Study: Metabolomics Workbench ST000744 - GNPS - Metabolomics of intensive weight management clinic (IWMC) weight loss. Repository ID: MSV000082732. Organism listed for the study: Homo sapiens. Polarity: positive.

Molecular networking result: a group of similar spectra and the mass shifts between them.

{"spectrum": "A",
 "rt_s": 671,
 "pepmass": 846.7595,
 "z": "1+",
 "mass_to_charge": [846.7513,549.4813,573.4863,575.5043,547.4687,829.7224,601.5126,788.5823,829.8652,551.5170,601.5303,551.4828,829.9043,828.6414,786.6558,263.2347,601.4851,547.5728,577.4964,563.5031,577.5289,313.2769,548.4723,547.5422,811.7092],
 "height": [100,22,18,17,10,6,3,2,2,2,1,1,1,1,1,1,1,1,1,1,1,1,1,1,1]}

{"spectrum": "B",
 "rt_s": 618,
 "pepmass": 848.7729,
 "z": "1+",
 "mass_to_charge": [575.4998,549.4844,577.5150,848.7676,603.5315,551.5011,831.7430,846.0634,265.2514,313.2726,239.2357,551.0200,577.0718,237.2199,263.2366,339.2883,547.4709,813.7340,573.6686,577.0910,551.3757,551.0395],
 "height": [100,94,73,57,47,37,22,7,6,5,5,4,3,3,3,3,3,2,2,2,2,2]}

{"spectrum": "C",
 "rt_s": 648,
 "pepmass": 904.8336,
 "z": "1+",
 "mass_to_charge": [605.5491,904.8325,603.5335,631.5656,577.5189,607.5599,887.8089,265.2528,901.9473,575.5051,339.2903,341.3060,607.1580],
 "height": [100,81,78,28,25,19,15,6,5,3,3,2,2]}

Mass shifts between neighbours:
C - B: 56.0607 (+C4H8)
B - A: 2.0134 (+H2)

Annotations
B: [M+NH4]+ of TG 50:2, C53H98O6 (rule-based lipid annotation).
C: [M+NH4]+ of TG 54:2, C57H106O6 (rule-based lipid annotation).
A: [M+NH4]+ of TG 50:3, C53H96O6; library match, given at the level the spectrum supports. Compound class: triacylglycerol.
